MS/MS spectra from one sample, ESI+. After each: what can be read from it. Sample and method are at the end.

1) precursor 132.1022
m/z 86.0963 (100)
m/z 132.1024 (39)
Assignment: Likely formula C6H13NO2 ([M+H]+, ion C6H14NO2+). (p = 0.95). Observed at 0.4 min.
Structure candidates for C6H13NO2 [M+H]+, most likely first: Leucine, CC(C)CC(N)C(=O)O, p=0.30; other, p=0.70
Peak formulas, by exact mass: 86.0963 C5H12N+; 132.1024 C6H14NO2+ (precursor)

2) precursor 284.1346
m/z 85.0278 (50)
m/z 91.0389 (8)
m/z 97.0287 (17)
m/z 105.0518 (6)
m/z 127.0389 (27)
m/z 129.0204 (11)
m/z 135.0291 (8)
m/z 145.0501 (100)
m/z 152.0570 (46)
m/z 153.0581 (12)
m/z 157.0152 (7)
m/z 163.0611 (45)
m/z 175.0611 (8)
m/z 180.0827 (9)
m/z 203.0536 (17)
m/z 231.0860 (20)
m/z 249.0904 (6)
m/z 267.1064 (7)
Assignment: Likely formula C10H18O8 ([M+NH4]+, ion C10H22NO8+). (p = 0.95). Observed at 0.5 min.
Peak formulas, by exact mass: 85.0278 C4H5O2+; 91.0389 C3H7O3+; 97.0287 C5H5O2+; 127.0389 C6H7O3+; 135.0291 C4H7O5+; 145.0501 C6H9O4+; 163.0611 C6H11O5+; 175.0611 C7H11O5+; 231.0860 C10H15O6+

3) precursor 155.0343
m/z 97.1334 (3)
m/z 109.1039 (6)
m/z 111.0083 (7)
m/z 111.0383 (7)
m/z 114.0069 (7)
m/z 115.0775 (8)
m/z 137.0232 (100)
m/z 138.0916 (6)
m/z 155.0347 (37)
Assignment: Likely formula C7H6O4 ([M+H]+, ion C7H7O4+). (p = 0.98). Observed at 0.8 min.
Structure candidates for C7H6O4 [M+H]+, most likely first: 2,5-dihydroxybenzoic acid, O=C(O)c1cc(O)ccc1O, p=0.35; 2,4-Dihydroxybenzoic acid, O=C(O)c1ccc(O)cc1O, p=0.03; other, p=0.62
Peak formulas, by exact mass: 111.0083 C5H3O3+; 137.0232 C7H5O3+; 155.0347 C7H7O4+ (precursor)

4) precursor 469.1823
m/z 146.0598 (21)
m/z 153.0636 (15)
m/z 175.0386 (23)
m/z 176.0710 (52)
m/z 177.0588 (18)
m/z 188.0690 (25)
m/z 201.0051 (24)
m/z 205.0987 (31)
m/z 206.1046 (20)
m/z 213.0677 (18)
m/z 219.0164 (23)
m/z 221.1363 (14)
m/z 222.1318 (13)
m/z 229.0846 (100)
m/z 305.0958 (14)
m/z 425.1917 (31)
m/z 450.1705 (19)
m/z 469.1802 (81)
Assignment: No annotation. Observed at 0.8 min.

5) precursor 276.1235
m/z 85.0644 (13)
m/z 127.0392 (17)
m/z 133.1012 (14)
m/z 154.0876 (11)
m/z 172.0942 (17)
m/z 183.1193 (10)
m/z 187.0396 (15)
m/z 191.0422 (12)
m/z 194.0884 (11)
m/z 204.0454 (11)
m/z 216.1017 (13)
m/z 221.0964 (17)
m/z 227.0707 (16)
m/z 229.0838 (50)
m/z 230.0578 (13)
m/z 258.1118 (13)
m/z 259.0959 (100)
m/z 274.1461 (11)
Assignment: The ion is C15H18NO4+. (p = 0.99). Observed at 0.9 min.
Structure candidates for C15H14O4 [M+NH4]+, most likely first: Xanthoxyletin, COc1c2c(cc3oc(=O)ccc13)OC(C)(C)C=C2, p=0.10; other, p=0.90
Peak formulas, by exact mass: 85.0644 C5H9O+; 127.0392 C6H7O3+; 133.1012 C10H13+; 187.0396 C11H7O3+; 216.1017 C13H14NO2+; 227.0707 C14H11O3+; 230.0578 C13H10O4+•; 258.1118 C15H16NO3+; 259.0959 C15H15O4+

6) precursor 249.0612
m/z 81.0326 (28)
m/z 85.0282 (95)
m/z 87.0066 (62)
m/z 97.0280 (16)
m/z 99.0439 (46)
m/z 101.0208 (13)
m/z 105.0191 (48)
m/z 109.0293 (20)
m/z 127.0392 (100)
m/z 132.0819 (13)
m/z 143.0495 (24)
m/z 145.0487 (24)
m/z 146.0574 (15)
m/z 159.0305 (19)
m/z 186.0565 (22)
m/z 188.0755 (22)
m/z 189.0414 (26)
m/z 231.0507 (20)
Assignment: The ion is C9H13O8+. (p = 0.97). Observed at 1.3 min.
Structure candidates, most likely first: O=C(O)CC(=O)OCC1OC(O)C(O)C(O)C1O as [M+H-H2O]+, p=0.11; O=C1CC(=O)OC2C(O)C(O)OC(CO1)C2O as [M+H]+, p=0.03; other, p=0.86
Peak formulas, by exact mass: 81.0326 C5H5O+; 85.0282 C4H5O2+; 97.0280 C5H5O2+; 99.0439 C5H7O2+; 105.0191 C3H5O4+; 109.0293 C6H5O2+; 127.0392 C6H7O3+; 231.0507 C9H11O7+

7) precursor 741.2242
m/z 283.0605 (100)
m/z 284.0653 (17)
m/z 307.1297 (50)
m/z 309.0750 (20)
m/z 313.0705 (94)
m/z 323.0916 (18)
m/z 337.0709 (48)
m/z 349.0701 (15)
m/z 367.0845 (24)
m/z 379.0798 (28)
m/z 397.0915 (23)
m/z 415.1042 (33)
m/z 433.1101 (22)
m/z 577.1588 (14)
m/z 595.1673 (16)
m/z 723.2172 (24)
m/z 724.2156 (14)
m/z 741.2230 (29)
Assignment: Likely formula C33H40O19 ([M+H]+, ion C33H41O19+). Class: Flavonoids. (p = 0.97). Observed at 2.1 min.
Peak formulas, by exact mass: 283.0605 C16H11O5+; 313.0705 C17H13O6+; 323.0916 C19H15O5+; 337.0709 C19H13O6+; 349.0701 C20H13O6+; 397.0915 C21H17O8+; 595.1673 C27H31O15+; 741.2230 C33H41O19+ (precursor)

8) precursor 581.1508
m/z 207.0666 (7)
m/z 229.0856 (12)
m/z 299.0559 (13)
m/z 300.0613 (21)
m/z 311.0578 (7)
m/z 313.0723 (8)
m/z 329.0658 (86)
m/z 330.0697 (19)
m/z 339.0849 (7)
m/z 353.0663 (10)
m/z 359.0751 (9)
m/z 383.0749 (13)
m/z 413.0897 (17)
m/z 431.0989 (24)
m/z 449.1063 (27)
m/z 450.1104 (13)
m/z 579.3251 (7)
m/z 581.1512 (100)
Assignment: The ion is C26H29O15+. Class: Flavonoids. (p = 1.00). Observed at 2.1 min.
Peak formulas, by exact mass: 229.0856 C14H13O3+; 299.0559 C16H11O6+; 329.0658 C17H13O7+; 353.0663 C19H13O7+; 431.0989 C21H19O10+; 581.1512 C26H29O15+ (precursor)

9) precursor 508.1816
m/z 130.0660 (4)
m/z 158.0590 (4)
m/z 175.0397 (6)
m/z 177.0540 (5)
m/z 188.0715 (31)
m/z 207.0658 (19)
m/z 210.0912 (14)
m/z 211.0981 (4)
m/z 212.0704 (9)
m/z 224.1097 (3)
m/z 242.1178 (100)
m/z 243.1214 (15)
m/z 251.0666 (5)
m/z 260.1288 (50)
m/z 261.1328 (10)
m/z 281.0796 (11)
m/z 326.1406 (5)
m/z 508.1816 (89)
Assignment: Likely formula C24H29NO11 ([M+H]+, ion C24H30NO11+). (p = 0.91). Observed at 2.1 min.
Peak formulas, by exact mass: 130.0660 C9H8N+; 175.0397 C10H7O3+; 177.0540 C10H9O3+; 188.0715 C11H10NO2+; 207.0658 C11H11O4+; 210.0912 C14H12NO+; 212.0704 C13H10NO2+; 242.1178 C15H16NO2+; 260.1288 C15H18NO3+

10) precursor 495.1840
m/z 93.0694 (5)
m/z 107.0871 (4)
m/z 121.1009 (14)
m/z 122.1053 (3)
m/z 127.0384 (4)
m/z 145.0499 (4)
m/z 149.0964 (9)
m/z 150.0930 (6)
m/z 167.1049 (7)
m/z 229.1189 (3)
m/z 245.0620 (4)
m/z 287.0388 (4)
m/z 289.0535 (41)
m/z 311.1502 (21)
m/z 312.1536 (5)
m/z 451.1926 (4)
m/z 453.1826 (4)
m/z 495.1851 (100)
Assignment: Likely formula C22H32O11 ([M+Na]+, ion C22H32NaO11+). (p = 0.95). Observed at 2.1 min.
Peak formulas, by exact mass: 93.0694 C7H9+; 121.1009 C9H13+; 127.0384 C6H7O3+; 145.0499 C6H9O4+; 149.0964 C10H13O+; 167.1049 C8H16NaO2+; 289.0535 C9H14NaO9+; 311.1502 C16H23O6+; 495.1851 C22H32NaO11+ (precursor)

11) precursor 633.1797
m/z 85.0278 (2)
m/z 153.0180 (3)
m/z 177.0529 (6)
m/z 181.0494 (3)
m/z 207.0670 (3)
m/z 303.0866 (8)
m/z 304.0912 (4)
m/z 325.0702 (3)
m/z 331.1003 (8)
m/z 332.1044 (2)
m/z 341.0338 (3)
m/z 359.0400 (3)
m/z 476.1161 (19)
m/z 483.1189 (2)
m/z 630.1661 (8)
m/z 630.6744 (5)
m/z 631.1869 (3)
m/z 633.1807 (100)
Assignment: [M+Na]+ of C28H34O15: Hesperidin, COc1ccc(C2CC(=O)c3c(O)cc(OC4OC(COC5OC(C)C(O)C(O)C5O)C(O)C(O)C4O)cc3O2)cc1O, or an isomer much like it. (p = 0.93). Observed at 2.7 min.
Structure candidates for C28H34O15 [M+Na]+, most likely first: Hesperidin, COc1ccc(C2CC(=O)c3c(O)cc(OC4OC(COC5OC(C)C(O)C(O)C5O)C(O)C(O)C4O)cc3O2)cc1O, p=0.27; Neohesperidin, COc1ccc(C2CC(=O)c3c(O)cc(OC4OC(CO)C(O)C(O)C4OC4OC(C)C(O)C(O)C4O)cc3O2)cc1O, p=0.07; Clematin, COc1cc(C2CC(=O)c3c(O)cc(OC4OC(COC5OC(C)C(O)C(O)C5O)C(O)C(O)C4O)cc3O2)ccc1O, p=0.04; COc1cc(C2CC(=O)c3c(O)cc(OC4OC(CO)C(O)C(O)C4OC4OC(C)C(O)C(O)C4O)cc3O2)ccc1O, p=0.03; other, p=0.59
Peak formulas, by exact mass: 85.0278 C4H5O2+; 153.0180 C7H5O4+; 177.0529 C8H10NaO3+; 181.0494 C9H9O4+; 303.0866 C16H15O6+; 325.0702 C18H13O6+; 331.1003 C12H20NaO9+; 341.0338 C8H14NaO13+; 359.0400 C17H11O9+; 476.1161 C19H24O14+•; 633.1807 C28H34NaO15+ (precursor)

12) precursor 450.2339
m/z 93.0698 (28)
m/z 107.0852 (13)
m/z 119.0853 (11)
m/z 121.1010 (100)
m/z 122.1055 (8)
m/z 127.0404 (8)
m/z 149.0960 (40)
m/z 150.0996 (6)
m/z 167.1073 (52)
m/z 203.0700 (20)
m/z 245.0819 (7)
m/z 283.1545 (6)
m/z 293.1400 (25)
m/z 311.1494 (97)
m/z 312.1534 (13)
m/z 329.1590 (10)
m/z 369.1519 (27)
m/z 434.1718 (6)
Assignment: Likely formula C20H32O10 ([M+NH4]+, ion C20H36NO10+). (p = 0.97). Observed at 3.1 min.
Structure candidates for C20H32O10 [M+NH4]+, most likely first: C=CC(C)(O)CCC=C(C)C(=O)OCC1OC(OC(C)(C)C(=O)O)C(O)C(O)C1O, p=0.21; other, p=0.79
Peak formulas, by exact mass: 93.0698 C7H9+; 107.0852 C8H11+; 119.0853 C9H11+; 121.1010 C9H13+; 149.0960 C10H13O+; 167.1073 C10H15O2+; 203.0700 C12H11O3+; 245.0819 C14H13O4+; 283.1545 C15H23O5+; 329.1590 C16H25O7+

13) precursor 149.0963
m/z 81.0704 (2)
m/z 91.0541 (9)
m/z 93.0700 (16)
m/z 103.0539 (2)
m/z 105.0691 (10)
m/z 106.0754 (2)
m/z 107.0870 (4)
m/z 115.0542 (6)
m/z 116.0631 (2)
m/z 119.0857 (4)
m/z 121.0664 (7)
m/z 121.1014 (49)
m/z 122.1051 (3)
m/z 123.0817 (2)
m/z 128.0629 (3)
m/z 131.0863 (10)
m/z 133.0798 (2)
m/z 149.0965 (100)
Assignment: The ion is C10H13O+. (p = 1.00). Observed at 3.1 min.
Peak formulas, by exact mass: 81.0704 C6H9+; 91.0541 C7H7+; 93.0700 C7H9+; 103.0539 C8H7+; 105.0691 C8H9+; 115.0542 C9H7+; 119.0857 C9H11+; 121.1014 C9H13+; 131.0863 C10H11+; 149.0965 C10H13O+ (precursor)

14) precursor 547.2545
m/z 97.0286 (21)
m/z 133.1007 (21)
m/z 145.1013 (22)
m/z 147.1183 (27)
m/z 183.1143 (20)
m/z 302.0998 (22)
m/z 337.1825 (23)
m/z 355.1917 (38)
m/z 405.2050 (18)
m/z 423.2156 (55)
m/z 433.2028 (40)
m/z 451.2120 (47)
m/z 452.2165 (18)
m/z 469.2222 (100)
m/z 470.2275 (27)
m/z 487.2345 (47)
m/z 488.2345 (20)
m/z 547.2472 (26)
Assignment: The ion is C29H39O10+. (p = 0.99). Observed at 3.6 min.
Peak formulas, by exact mass: 97.0286 C5H5O2+; 133.1007 C10H13+; 145.1013 C11H13+; 302.0998 C13H18O8+•; 355.1917 C22H27O4+; 405.2050 C26H29O4+; 423.2156 C26H31O5+; 433.2028 C27H29O5+; 451.2120 C27H31O6+; 469.2222 C27H33O7+; 487.2345 C27H35O8+

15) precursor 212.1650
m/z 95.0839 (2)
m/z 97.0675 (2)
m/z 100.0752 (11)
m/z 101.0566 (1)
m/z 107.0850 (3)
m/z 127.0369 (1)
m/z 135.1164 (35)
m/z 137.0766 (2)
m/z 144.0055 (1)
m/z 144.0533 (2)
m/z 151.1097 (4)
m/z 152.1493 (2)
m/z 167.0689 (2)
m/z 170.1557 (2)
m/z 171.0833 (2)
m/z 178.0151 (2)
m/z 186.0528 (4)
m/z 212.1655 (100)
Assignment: The ion is C12H22NO2+. (p = 0.96). Observed at 3.9 min.
Peak formulas, by exact mass: 100.0752 C5H10NO+; 107.0850 C8H11+; 135.1164 C10H15+; 212.1655 C12H22NO2+ (precursor)

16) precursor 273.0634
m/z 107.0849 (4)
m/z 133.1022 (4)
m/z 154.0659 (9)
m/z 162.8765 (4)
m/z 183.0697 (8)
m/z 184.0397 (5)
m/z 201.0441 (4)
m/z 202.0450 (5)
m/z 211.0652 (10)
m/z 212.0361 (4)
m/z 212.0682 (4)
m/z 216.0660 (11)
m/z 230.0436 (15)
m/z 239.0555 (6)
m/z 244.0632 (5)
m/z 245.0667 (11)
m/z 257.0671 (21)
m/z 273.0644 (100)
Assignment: Unassigned. Observed at 4.2 min.

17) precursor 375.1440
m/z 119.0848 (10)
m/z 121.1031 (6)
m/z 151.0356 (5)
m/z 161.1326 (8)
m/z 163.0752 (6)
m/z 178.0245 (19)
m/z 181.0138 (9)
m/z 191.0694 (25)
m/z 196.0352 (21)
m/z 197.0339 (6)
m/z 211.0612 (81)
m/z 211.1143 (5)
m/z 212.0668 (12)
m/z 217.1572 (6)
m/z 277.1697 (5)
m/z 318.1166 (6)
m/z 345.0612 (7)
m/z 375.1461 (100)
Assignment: Likely formula C20H22O7 ([M+H]+, ion C20H23O7+). (p = 0.94). Observed at 4.3 min.
Structure candidates for C20H22O7 [M+H]+, most likely first: COc1ccc(C=CC(=O)c2c(O)cc(OC)c(OC)c2OC)cc1OC, p=0.21; COc1ccc(C=CC(=O)c2c(O)cc(OC)c(OC)c2OC)c(OC)c1, p=0.09; 3',4',5,7,8-Pentamethoxyflavanone, COc1ccc(C2CC(=O)c3c(OC)cc(OC)c(OC)c3O2)cc1OC, p=0.05; COc1ccc(OC)c(C=CC(=O)c2c(OC)cc(OC)c(OC)c2O)c1, p=0.04; 5,6,7,3',4'-Pentamethoxyflavanone, COc1ccc(C2CC(=O)c3c(cc(OC)c(OC)c3OC)O2)cc1OC, p=0.04; other, p=0.57
Peak formulas, by exact mass: 119.0848 C9H11+; 161.1326 C12H17+; 163.0752 C10H11O2+; 181.0138 C8H5O5+; 211.0612 C10H11O5+; 375.1461 C20H23O7+ (precursor)

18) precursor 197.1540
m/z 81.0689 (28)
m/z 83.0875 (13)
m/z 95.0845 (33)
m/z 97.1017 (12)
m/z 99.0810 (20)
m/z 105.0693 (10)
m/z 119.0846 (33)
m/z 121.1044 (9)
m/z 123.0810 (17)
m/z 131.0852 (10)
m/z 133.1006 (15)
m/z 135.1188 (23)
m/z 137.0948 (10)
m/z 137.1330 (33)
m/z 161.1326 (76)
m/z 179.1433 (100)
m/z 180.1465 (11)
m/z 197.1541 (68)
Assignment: The ion is C12H21O2+. (p = 1.00). Observed at 4.3 min.
Peak formulas, by exact mass: 97.1017 C7H13+; 99.0810 C6H11O+; 105.0693 C8H9+; 123.0810 C8H11O+; 131.0852 C10H11+; 133.1006 C10H13+; 137.1330 C10H17+; 161.1326 C12H17+; 179.1433 C12H19O+; 197.1541 C12H21O2+ (precursor)

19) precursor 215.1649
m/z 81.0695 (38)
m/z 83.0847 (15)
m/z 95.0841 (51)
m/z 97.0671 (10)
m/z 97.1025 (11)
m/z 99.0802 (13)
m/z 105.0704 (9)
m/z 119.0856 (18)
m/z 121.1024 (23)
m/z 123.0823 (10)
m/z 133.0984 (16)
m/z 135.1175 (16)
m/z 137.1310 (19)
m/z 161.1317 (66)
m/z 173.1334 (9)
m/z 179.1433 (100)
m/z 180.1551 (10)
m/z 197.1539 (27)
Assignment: The ion is C12H23O3+. This ion alone may not settle the call. (p = 0.95). Observed at 4.3 min.
Peak formulas, by exact mass: 81.0695 C6H9+; 83.0847 C6H11+; 99.0802 C6H11O+; 105.0704 C8H9+; 119.0856 C9H11+; 135.1175 C10H15+; 161.1317 C12H17+; 179.1433 C12H19O+; 197.1539 C12H21O2+

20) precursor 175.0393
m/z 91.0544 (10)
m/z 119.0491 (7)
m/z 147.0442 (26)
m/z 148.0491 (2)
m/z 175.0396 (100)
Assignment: The ion is C10H7O3+. (p = 1.00). Observed at 5.4 min.
Peak formulas, by exact mass: 91.0544 C7H7+; 119.0491 C8H7O+; 147.0442 C9H7O2+; 175.0396 C10H7O3+ (precursor)

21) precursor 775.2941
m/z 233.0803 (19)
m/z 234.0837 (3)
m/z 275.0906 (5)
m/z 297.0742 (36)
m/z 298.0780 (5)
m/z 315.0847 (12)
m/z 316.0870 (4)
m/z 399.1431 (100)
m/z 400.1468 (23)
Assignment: The ion is C40H48NaO14+. Class: Coumarins and derivatives. (p = 0.92). Observed at 6.4 min.
Peak formulas, by exact mass: 233.0803 C13H13O4+; 297.0742 C15H14NaO5+; 315.0847 C15H16NaO6+

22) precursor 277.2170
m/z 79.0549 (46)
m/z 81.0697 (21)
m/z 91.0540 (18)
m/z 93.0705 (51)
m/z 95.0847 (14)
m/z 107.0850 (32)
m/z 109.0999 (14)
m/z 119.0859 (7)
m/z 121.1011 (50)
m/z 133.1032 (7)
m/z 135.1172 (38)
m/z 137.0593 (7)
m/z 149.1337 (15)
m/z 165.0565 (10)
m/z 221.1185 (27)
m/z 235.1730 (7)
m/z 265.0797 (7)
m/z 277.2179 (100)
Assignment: The ion is C18H29O2+. (p = 1.00). Observed at 6.8 min.
Peak formulas, by exact mass: 79.0549 C6H7+; 81.0697 C6H9+; 91.0540 C7H7+; 93.0705 C7H9+; 95.0847 C7H11+; 107.0850 C8H11+; 119.0859 C9H11+; 121.1011 C9H13+; 135.1172 C10H15+; 137.0593 C8H9O2+; 277.2179 C18H29O2+ (precursor)

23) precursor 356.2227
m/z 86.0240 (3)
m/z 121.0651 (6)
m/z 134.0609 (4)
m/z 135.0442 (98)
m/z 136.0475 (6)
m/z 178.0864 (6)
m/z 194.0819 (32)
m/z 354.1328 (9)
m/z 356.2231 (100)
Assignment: The ion is C22H30NO3+. (p = 0.93). Observed at 6.9 min.
Peak formulas, by exact mass: 121.0651 C8H9O+; 135.0442 C8H7O2+; 178.0864 C10H12NO2+; 194.0819 C10H12NO3+; 356.2231 C22H30NO3+ (precursor)

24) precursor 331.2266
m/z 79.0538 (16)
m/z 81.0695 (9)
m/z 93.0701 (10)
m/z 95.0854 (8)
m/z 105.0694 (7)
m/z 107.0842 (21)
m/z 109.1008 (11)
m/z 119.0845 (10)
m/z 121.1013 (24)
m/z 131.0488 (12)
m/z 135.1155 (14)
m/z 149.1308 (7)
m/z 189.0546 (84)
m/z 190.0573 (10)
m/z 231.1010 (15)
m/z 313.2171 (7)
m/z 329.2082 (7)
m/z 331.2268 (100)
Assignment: The ion is C21H31O3+. (p = 0.99). Observed at 6.9 min.
Peak formulas, by exact mass: 79.0538 C6H7+; 81.0695 C6H9+; 93.0701 C7H9+; 95.0854 C7H11+; 105.0694 C8H9+; 109.1008 C8H13+; 121.1013 C9H13+; 131.0488 C9H7O+; 189.0546 C11H9O3+; 231.1010 C14H15O3+; 313.2171 C21H29O2+; 331.2268 C21H31O3+ (precursor)

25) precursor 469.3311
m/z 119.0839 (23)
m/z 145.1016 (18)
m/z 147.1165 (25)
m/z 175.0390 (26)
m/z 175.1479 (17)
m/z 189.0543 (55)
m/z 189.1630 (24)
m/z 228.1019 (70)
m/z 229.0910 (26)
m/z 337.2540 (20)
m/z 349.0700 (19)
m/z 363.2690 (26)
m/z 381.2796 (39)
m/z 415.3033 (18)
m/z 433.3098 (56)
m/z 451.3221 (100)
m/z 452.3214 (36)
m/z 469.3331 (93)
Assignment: The ion is C30H45O4+. (p = 1.00). Observed at 7.3 min.
Peak formulas, by exact mass: 145.1016 C11H13+; 147.1165 C11H15+; 175.0390 C10H7O3+; 175.1479 C13H19+; 189.0543 C11H9O3+; 189.1630 C14H21+; 337.2540 C24H33O+; 363.2690 C26H35O+; 381.2796 C26H37O2+; 433.3098 C30H41O2+; 451.3221 C30H43O3+; 469.3331 C30H45O4+ (precursor)

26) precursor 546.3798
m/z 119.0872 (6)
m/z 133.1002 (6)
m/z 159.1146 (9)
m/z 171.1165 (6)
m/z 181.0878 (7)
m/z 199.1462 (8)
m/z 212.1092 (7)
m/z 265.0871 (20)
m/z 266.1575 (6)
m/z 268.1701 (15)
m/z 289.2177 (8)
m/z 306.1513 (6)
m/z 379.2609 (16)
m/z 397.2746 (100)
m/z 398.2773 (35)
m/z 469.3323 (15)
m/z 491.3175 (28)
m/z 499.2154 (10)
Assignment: Likely formula C32H48O6 ([M+NH4]+, ion C32H52NO6+). (p = 0.95). Observed at 7.5 min.
Peak formulas, by exact mass: 171.1165 C13H15+; 265.0871 C17H13O3+; 268.1701 C18H22NO+; 397.2746 C26H37O3+; 469.3323 C30H45O4+

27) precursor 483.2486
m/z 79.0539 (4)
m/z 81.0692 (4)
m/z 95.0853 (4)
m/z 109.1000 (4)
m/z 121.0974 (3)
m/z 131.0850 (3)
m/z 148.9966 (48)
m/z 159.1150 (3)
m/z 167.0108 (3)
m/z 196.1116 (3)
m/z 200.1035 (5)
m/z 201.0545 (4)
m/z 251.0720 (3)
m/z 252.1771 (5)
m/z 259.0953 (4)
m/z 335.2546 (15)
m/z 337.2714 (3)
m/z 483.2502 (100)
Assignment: Likely formula C23H41O7P ([M+Na]+, ion C23H41NaO7P+). Class: Glycerophospholipids. This ion alone may not settle the call. (p = 0.91). Observed at 7.5 min.
Peak formulas, by exact mass: 79.0539 C6H7+; 81.0692 C6H9+; 95.0853 C7H11+; 131.0850 C10H11+; 148.9966 C2H7NaO4P+; 201.0545 C12H9O3+; 259.0953 C8H20O7P+; 337.2714 C19H38NaO3+; 483.2502 C23H41NaO7P+ (precursor)

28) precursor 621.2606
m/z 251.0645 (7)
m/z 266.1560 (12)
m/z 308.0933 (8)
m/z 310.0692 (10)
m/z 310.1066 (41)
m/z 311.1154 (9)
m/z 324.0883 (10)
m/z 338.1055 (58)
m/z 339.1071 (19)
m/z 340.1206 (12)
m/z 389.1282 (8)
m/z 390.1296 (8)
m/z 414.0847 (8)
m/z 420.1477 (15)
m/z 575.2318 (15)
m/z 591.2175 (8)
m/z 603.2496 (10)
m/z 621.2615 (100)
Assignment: Level 4: C27H34F2N8O7 | [M+H]+. Observed at 7.6 min.
Peak formulas, by exact mass: 420.1477 C19H20F2N5O4+; 575.2318 C26H31F2N7O6+•; 603.2496 C27H33F2N8O6+; 621.2615 C27H35F2N8O7+ (precursor)

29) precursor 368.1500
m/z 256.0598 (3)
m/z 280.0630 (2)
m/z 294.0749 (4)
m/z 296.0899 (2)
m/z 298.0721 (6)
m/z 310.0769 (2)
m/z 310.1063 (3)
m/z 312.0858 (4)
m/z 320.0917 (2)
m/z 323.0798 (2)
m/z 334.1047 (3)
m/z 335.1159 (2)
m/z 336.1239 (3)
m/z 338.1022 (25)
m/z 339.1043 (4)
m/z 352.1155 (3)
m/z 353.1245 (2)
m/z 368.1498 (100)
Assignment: Likely formula C21H21NO5 ([M+H]+, ion C21H22NO5+). Class: Quinolines and derivatives. (p = 0.97). Observed at 7.7 min.
Peak formulas, by exact mass: 256.0598 C14H10NO4+; 298.0721 C16H12NO5+; 320.0917 C19H14NO4+; 336.1239 C20H18NO4+; 338.1022 C19H16NO5+; 368.1498 C21H22NO5+ (precursor)

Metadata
Source: Citrus sinensis
Instrument: maXis 4G
Preparation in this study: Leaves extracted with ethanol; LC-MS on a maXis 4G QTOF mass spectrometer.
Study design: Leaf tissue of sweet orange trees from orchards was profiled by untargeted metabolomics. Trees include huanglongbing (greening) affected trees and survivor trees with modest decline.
Material: leaf
Method: maXis 4G LC-MS
Extract: ethanol
Data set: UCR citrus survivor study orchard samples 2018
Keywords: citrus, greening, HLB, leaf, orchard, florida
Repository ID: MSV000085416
